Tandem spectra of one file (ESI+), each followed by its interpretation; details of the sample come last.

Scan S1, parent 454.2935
216.063 6 [C5H15NO6P+]
282.281 10
313.274 100 [C19H37O3+ (loss of C2H8NO4P)]
314.278 18
393.240 8 [C19H38O6P+ (loss of C2H7NO)]
436.284 22
437.286 6
454.294 59 [C21H45NO7P+ (precursor)]
Result: Fragments are those of a lysophosphatidylethanolamine. Mass fits LPE 16:0, C21H44NO7P, as [M+H]+. Retention 349 s.

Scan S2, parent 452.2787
95.085 9 [C7H11+]
171.140 7
209.132 4 [C16H17+]
216.064 5
260.097 4
280.266 18
281.273 6
282.276 12 [C18H36NO+ (loss of C3H7O6P)]
292.983 5
311.258 100 [C19H35O3+ (loss of C2H8NO4P)]
312.259 24
405.163 6
430.189 6
434.265 25 [C21H41NO6P+ (loss of H2O)]
445.156 7
446.153 6
452.280 45 [C21H43NO7P+ (precursor)]
Result: LPE 16:1, C21H42NO7P, [M+H]+; lysophosphatidylethanolamine by its class-specific fragments. Retention 326 s.

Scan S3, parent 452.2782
83.084 5 [C6H11+]
135.114 5
141.976 5
151.111 4 [C10H15O+]
159.112 4
198.057 9
200.068 5 [C5H15NO5P+]
216.067 6
227.135 7
280.259 9
282.275 5
295.169 5
311.257 100 [C19H35O3+ (loss of C2H8NO4P)]
312.258 10
313.289 5
337.217 4
350.272 5
399.293 7
405.164 14
406.155 6
423.177 9
431.128 5
432.321 4
434.270 14
437.189 6
445.160 11
446.180 5
452.277 50 [C21H43NO7P+ (precursor)]
Result: lysophosphatidylethanolamine; LPE 16:1; C21H42NO7P; [M+H]+. Double-bond position and branching are not determined. Retention 327 s.

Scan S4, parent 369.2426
121.064 100 [C8H9O+]
122.068 8
135.080 10 [C9H11O+]
135.117 25 [C10H15+]
147.080 14 [C10H11O+]
147.117 5 [C11H15+]
161.096 7 [C11H13O+]
173.094 8
189.165 11
235.168 7 [C15H23O2+ (loss of C9H10O)]
269.189 27 [C19H25O+ (loss of C5H8O2)]
270.191 6
323.238 10 [C23H31O+ (loss of CH2O2)]
333.221 8 [C24H29O+ (loss of 2 H2O)]
351.231 16 [C24H31O2+ (loss of H2O)]
369.243 38 [C24H33O3+ (precursor)]
Result: Composition C24H33O3+; not identified further. Class: Steroids and steroid derivatives. Retention 331 s.

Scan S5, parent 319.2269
81.070 34 [C6H9+]
93.069 21 [C7H9+]
95.084 20
107.086 14 [C8H11+]
109.098 19
111.116 15 [C8H15+]
113.020 17
115.038 19 [C5H7O3+]
119.085 22 [C9H11+]
121.100 78 [C9H13+ (loss of C11H18O3)]
123.116 29 [C9H15+ (loss of C11H16O3)]
135.119 25
137.132 14 [C10H17+ (loss of C10H14O3)]
139.075 16 [C8H11O2+ (loss of C12H20O)]
147.117 24 [C11H15+ (loss of C9H16O3)]
157.100 10 [C12H13+ (loss of C8H18O3)]
159.114 10
161.132 18 [C12H17+ (loss of C8H14O3)]
189.164 100 [C14H21+ (loss of C6H10O3)]
190.170 13
191.179 66 [C14H23+ (loss of C6H8O3)]
231.138 14 [C15H19O2+ (loss of C5H12O)]
245.160 11
255.211 14 [C19H27+ (loss of CH2O2 + H2O)]
273.219 11 [C19H29O+ (loss of CH2O2)]
301.215 75 [C20H29O2+ (loss of H2O)]
302.221 23
319.226 45 [C20H31O3+ (precursor)]
Result: Composition C20H31O3+; not identified further. Retention 292 s.

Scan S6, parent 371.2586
95.086 2 [C7H11+]
97.064 21 [C6H9O+]
98.068 3
109.064 25 [C7H9O+]
119.086 3
135.116 2 [C10H15+]
145.099 1
147.076 1
147.117 2 [C11H15+]
161.116 1
169.102 2 [C13H13+]
171.116 2 [C13H15+]
175.110 2
177.129 3
201.172 2
202.070 2
213.175 2
247.148 2
253.191 4
269.190 2 [C19H25O+ (loss of C5H10O2)]
271.205 5 [C19H27O+ (loss of C5H8O2)]
272.204 1
307.247 2
335.238 1 [C24H31O+ (loss of 2 H2O)]
353.251 5
354.245 1
369.249 1
371.259 100 [C24H35O3+ (precursor)]
Result: Ion C24H35O3+, likely [M+H]+ of C24H34O3; structure open. Class: Steroids and steroid derivatives. Retention 349 s.
Possible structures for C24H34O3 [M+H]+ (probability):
  CC(C=CC(=O)O)C1CCC2C3CCC4=CC(=O)CCC4(C)C3CCC12C: 40%
  CC1CCC2(C)C(CCC23CCC(=O)O3)C12CCC1=CC(=O)CCC1(C)C2: 5%
  CC1C2C3CCC4=CC(=O)CCC4(C)C3CCC2(C)C2(CCC(=O)O2)C1C: 3%
  other: 52%

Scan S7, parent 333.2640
79.053 5
81.068 11
85.100 5 [C6H13+]
95.084 15 [C7H11+]
97.064 7 [C6H9O+]
109.101 6 [C8H13+]
113.096 11 [C7H13O+]
119.086 7 [C9H11+]
121.098 6
123.115 11
127.109 11
135.115 7
147.111 6
149.135 8
165.129 8
169.118 5
177.163 6 [C13H21+ (loss of C5H16O5)]
183.138 7 [C11H19O2+ (loss of C7H18O3)]
187.135 10
195.138 6
201.147 9 [C11H21O3+ (loss of C7H16O2)]
203.130 9
209.164 5
233.225 7 [C17H29+ (loss of CH8O5)]
243.213 5
279.231 100 [C18H31O2+ (loss of 3 H2O)]
280.234 23
297.241 22 [C18H33O3+ (loss of 2 H2O)]
Result: Ion C18H37O5+, likely [M+H]+ of C18H36O5; structure open. Class: Fatty Acyls. Retention 285 s.
Possible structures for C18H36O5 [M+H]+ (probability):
  10,11,12-trihydroxyoctadecanoic acid, CCCCCCC(O)C(O)C(O)CCCCCCCCC(=O)O: 9%
  9,11,12-trihydroxyoctadecanoic acid, CCCCCCC(O)C(O)CC(O)CCCCCCCC(=O)O: 4%
  9,10,12-trihydroxyoctadecanoic acid, CCCCCCC(O)CC(O)C(O)CCCCCCCC(=O)O: 4%
  Isophloionolic acid, O=C(O)CCCCCCCC(O)C(O)CCCCCCCCO: 3%
  other: 80%

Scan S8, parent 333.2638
85.101 8 [C6H13+]
95.086 18 [C7H11+]
97.098 5
109.102 8
113.096 10 [C7H13O+]
119.087 8
121.100 8 [C9H13+]
127.112 15 [C8H15O+]
137.133 6 [C10H17+ (loss of C8H20O5)]
145.106 6
145.121 5
147.118 5
149.134 8
151.111 4 [C10H15O+ (loss of C8H22O4)]
153.129 5
165.129 7
169.126 10
177.163 5 [C13H21+ (loss of C5H16O5)]
183.137 12 [C11H19O2+ (loss of C7H18O3)]
187.133 17 [C10H19O3+ (loss of C8H18O2)]
200.135 6
201.150 5
203.130 13
217.142 6 [C11H21O4+ (loss of C7H16O)]
279.232 100 [C18H31O2+ (loss of 3 H2O)]
280.235 13
297.243 21 [C18H33O3+ (loss of 2 H2O)]
298.243 9
Result: Ion C18H37O5+, likely [M+H]+ of C18H36O5; structure open. Class: Fatty Acyls. Retention 284 s.
Possible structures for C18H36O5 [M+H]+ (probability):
  10,11,12-trihydroxyoctadecanoic acid, CCCCCCC(O)C(O)C(O)CCCCCCCCC(=O)O: 9%
  9,11,12-trihydroxyoctadecanoic acid, CCCCCCC(O)C(O)CC(O)CCCCCCCC(=O)O: 4%
  9,10,12-trihydroxyoctadecanoic acid, CCCCCCC(O)CC(O)C(O)CCCCCCCC(=O)O: 4%
  Isophloionolic acid, O=C(O)CCCCCCCC(O)C(O)CCCCCCCCO: 3%
  other: 80%

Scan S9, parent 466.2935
294.279 7 [C19H36NO+ (loss of C3H9O6P)]
325.273 100 [C20H37O3+ (loss of C2H8NO4P)]
326.278 26
327.278 5
405.238 9 [C20H38O6P+ (loss of C2H7NO)]
448.282 18 [C22H43NO6P+ (loss of H2O)]
449.287 6
466.293 61 [C22H45NO7P+ (precursor)]
Result: Level 3: LPE 17:1 | C22H44NO7P | [M+H]+. Retention 344 s.

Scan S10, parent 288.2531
81.067 5
88.074 32 [C4H10NO+]
106.086 100 [C4H12NO2+ (loss of C12H22O)]
145.100 5 [C11H13+ (loss of C5H21NO3)]
227.202 15
228.203 8
242.248 16 [C15H32NO+ (loss of CH2O2)]
270.241 15 [C16H32NO2+ (loss of H2O)]
288.254 85 [C16H34NO3+ (precursor)]
Result: Lauryl diethanolamide, CCCCCCCCCCCC(=O)N(CCO)CCO or a close isomer (C16H33NO3, [M+H]+). Class: Fatty Acyls. Retention 312 s.
Possible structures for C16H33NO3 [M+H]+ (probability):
  Lauryl diethanolamide, CCCCCCCCCCCC(=O)N(CCO)CCO: 15%
  other: 85%

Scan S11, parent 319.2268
81.069 22 [C6H9+]
83.085 9 [C6H11+]
93.069 9 [C7H9+]
95.086 25 [C7H11+]
97.027 13 [C5H5O2+]
107.086 19 [C8H11+]
109.101 16 [C8H13+]
115.038 14 [C5H7O3+]
119.085 23 [C9H11+]
121.101 56 [C9H13+ (loss of C11H18O3)]
123.116 18 [C9H15+ (loss of C11H16O3)]
133.101 13 [C10H13+ (loss of C10H18O3)]
135.116 28 [C10H15+ (loss of C10H16O3)]
147.116 18 [C11H15+ (loss of C9H16O3)]
149.135 21
161.133 26 [C12H17+ (loss of C8H14O3)]
162.137 12
189.164 100 [C14H21+ (loss of C6H10O3)]
191.179 86 [C14H23+ (loss of C6H8O3)]
192.182 11
205.192 16
231.135 10
245.151 15 [C16H21O2+ (loss of C4H10O)]
273.225 14
283.205 9 [C20H27O+ (loss of 2 H2O)]
301.217 71 [C20H29O2+ (loss of H2O)]
302.222 16
319.226 46 [C20H31O3+ (precursor)]
Result: Composition C20H31O3+; not identified further. Retention 292 s.

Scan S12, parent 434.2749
79.053 7 [C6H7+]
81.069 7 [C6H9+]
83.085 6 [C6H11+]
93.071 7
95.085 20 [C7H11+]
107.084 19 [C8H11+]
109.103 7
121.100 24 [C9H13+]
133.065 13 [C9H9O+]
134.068 11
135.117 28 [C10H15+]
177.164 100 [C13H21+]
178.164 15
189.164 10
217.205 7
235.207 10
235.852 6
237.185 26 [C15H25O2+ (loss of C6H15NO6)]
238.190 7
257.183 8
295.228 7
297.208 77 [C20H27NO+•]
298.206 8
299.224 6
355.244 12
357.229 93
358.232 15
377.231 11
Result: Composition C21H40NO8+; not identified further. Class: Carboxylic acids and derivatives. Retention 342 s.

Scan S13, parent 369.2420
81.064 4
93.069 7 [C7H9+]
95.085 7 [C7H11+]
119.083 4
121.064 100 [C8H9O+]
122.068 12
135.080 12 [C9H11O+]
135.116 21 [C10H15+]
145.065 5 [C10H9O+]
147.079 11 [C10H11O+]
147.116 8 [C11H15+]
161.095 11 [C11H13O+]
173.095 15 [C12H13O+ (loss of C12H20O2)]
175.109 4
189.163 6 [C14H21+ (loss of C10H12O3)]
235.173 6
269.189 24 [C19H25O+ (loss of C5H8O2)]
270.195 7
271.191 6
323.235 17 [C23H31O+ (loss of CH2O2)]
327.200 10
333.222 7 [C24H29O+ (loss of 2 H2O)]
345.210 12
351.228 11
369.242 34 [C24H33O3+ (precursor)]
Result: Composition C24H33O3+; not identified further. Class: Steroids and steroid derivatives. Retention 332 s.

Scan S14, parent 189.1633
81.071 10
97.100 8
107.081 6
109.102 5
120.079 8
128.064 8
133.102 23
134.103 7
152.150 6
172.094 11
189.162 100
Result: Unknown. Retention 292 s.

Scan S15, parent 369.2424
121.064 100 [C8H9O+]
122.068 9
135.080 8 [C9H11O+]
135.118 19
147.079 10 [C10H11O+]
147.118 7
161.096 8 [C11H13O+]
173.096 7 [C12H13O+ (loss of C12H20O2)]
189.163 7 [C14H21+ (loss of C10H12O3)]
235.168 5 [C15H23O2+ (loss of C9H10O)]
261.183 5 [C17H25O2+ (loss of C7H8O)]
269.189 30 [C19H25O+ (loss of C5H8O2)]
270.192 6
323.238 10 [C23H31O+ (loss of CH2O2)]
333.221 7 [C24H29O+ (loss of 2 H2O)]
351.232 13 [C24H31O2+ (loss of H2O)]
369.242 34 [C24H33O3+ (precursor)]
Result: Composition C24H33O3+; not identified further. Retention 330 s.

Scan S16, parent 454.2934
216.063 5 [C5H15NO6P+]
282.279 10 [C18H36NO+ (loss of C3H9O6P)]
313.274 100 [C19H37O3+ (loss of C2H8NO4P)]
314.277 19
393.240 9 [C19H38O6P+ (loss of C2H7NO)]
436.283 22 [C21H43NO6P+ (loss of H2O)]
437.287 5
454.293 58 [C21H45NO7P+ (precursor)]
Result: LPE 16:0, C21H44NO7P, [M+H]+; lysophosphatidylethanolamine by its class-specific fragments. Retention 348 s.

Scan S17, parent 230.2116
109.102 3
168.063 4
169.106 3
186.091 3
193.160 2
202.215 9 [C12H28NO+ (loss of CO)]
203.059 3
203.213 3
209.155 3
212.201 18 [C13H26NO+ (loss of H2O)]
213.207 2
230.211 100 [C13H28NO2+ (precursor)]
Result: Composition C13H28NO2+; not identified further. Retention 308 s.

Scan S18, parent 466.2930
155.010 4 [C3H8O5P+]
216.061 9 [C5H15NO6P+]
294.279 11 [C19H36NO+ (loss of C3H9O6P)]
325.274 100 [C20H37O3+ (loss of C2H8NO4P)]
326.276 20
405.243 8
406.246 4
448.282 16 [C22H43NO6P+ (loss of H2O)]
449.284 6
466.293 57 [C22H45NO7P+ (precursor)]
Result: Fragments are those of a lysophosphatidylethanolamine. Mass fits LPE 17:1, C22H44NO7P, as [M+H]+. Retention 343 s.

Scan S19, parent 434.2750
81.071 9 [C6H9+]
95.084 19 [C7H11+]
97.884 7
107.086 19 [C8H11+]
109.100 8 [C8H13+]
115.076 5
121.100 21 [C9H13+]
133.064 13 [C9H9O+]
135.117 19 [C10H15+]
161.133 8 [C12H17+]
177.163 100 [C13H21+]
178.168 12
187.064 5
237.185 26 [C15H25O2+ (loss of C6H15NO6)]
260.000 5
267.951 5
279.222 6
297.205 72 [C17H29O4+ (loss of C4H11NO4)]
298.171 5
298.202 12 [C16H28NO4+ (loss of C5H12O4)]
355.248 10 [C20H35O5+ (loss of CH5NO3)]
357.172 9
357.224 80 [C19H33O6+ (loss of C2H7NO2)]
358.233 27
359.232 8
374.199 10
376.219 10
423.165 7
Result: Ion C21H40NO8+, likely [M+NH4]+ of C21H36O8; structure open. Retention 343 s.
Possible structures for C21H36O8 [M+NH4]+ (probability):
  [7-acetyloxy-4,4-bis(3-acetyloxypropyl)heptyl] acetate, CC(=O)OCCCC(CCCOC(C)=O)(CCCOC(C)=O)CCCOC(C)=O: 7%
  [(2S,3S,4R)-2,3,4-triacetyloxytridecyl] acetate, CCCCCCCCCC(OC(C)=O)C(OC(C)=O)C(COC(C)=O)OC(C)=O: 5%
  other: 88%

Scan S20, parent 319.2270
81.068 39
83.084 24 [C6H11+]
93.069 22 [C7H9+]
95.083 23
107.085 31 [C8H11+]
109.103 19
113.023 16 [C5H5O3+]
115.040 18
119.085 22 [C9H11+]
121.100 44 [C9H13+ (loss of C11H18O3)]
123.118 18
135.116 58 [C10H15+ (loss of C10H16O3)]
137.134 28
139.074 19
145.100 17 [C11H13+ (loss of C9H18O3)]
149.132 22 [C11H17+ (loss of C9H14O3)]
157.102 17 [C12H13+ (loss of C8H18O3)]
159.117 26 [C12H15+ (loss of C8H16O3)]
171.136 93 [C10H19O2+ (loss of C10H12O)]
189.163 77 [C14H21+ (loss of C6H10O3)]
190.165 22
191.179 100 [C14H23+ (loss of C6H8O3)]
192.181 21
225.161 18
231.140 16
301.219 93
302.221 21
319.227 71 [C20H31O3+ (precursor)]
Result: Composition C20H31O3+; not identified further. Retention 291 s.
Possible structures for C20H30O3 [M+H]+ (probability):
  CC1(C)CCCC2(C)C1CCC1(C)OC(C(C=O)=CC=O)CC12: 20%
  Zerumin A, C=C1CCC2C(C)(C)CCCC2(C)C1CC=C(C=O)CC(=O)O: 9%
  C=C(CC(=O)O)C(=O)CC1C(=C)CCC2C(C)(C)CCCC12C: 7%
  Coronarin D, C=C1CCC2C(C)(C)CCCC2(C)C1CC=C1CC(O)OC1=O: 7%
  CC1=CC(=O)OC12CC1C(C)(CCC3C(C)(C)CCCC31C)O2: 3%
  other: 54%

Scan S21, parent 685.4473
121.064 23 [C8H9O+]
135.080 4 [C9H11O+]
135.117 9 [C10H15+]
163.147 6 [C12H19+]
171.138 8 [C10H19O2+]
269.189 21 [C19H25O+]
297.220 15 [C21H29O+]
307.204 5 [C22H27O+]
325.215 18 [C22H29O2+]
343.226 100 [C22H31O3+]
344.231 21
Result: Composition C44H61O6+; not identified further. Class: Steroids and steroid derivatives. Retention 300 s.

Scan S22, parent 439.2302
81.069 1 [C6H9+]
83.084 2
87.043 1 [C4H7O2+]
89.060 1 [C4H9O2+]
95.082 2
98.988 2
107.085 2 [C8H11+]
109.101 4 [C8H13+]
121.099 5
135.116 2 [C10H15+]
149.135 2
175.144 1
177.162 6
259.167 1 [C15H24NaO2+ (loss of C6H12O6)]
259.214 2
297.200 2
319.187 10 [C17H28NaO4+ (loss of C4H8O4)]
320.171 1
337.267 1
347.146 1
379.209 15 [C19H32NaO6+ (loss of C2H4O2)]
380.211 2
424.340 1
437.196 3
437.251 8
437.308 1
437.332 2
439.230 100 [C21H36NaO8+ (precursor)]
Result: Ion C21H36NaO8+, likely [M+Na]+ of C21H36O8; structure open. Class: Carboxylic acids and derivatives. Retention 342 s.

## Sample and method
Source: Homo sapiens
Acquired on: maXis
Study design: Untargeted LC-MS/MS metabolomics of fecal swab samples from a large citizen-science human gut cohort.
Clinical group: healthy
Extract: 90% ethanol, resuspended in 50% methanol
Material: feces
Study: AmericanGut3K dataset
Tags: Fecal
MassIVE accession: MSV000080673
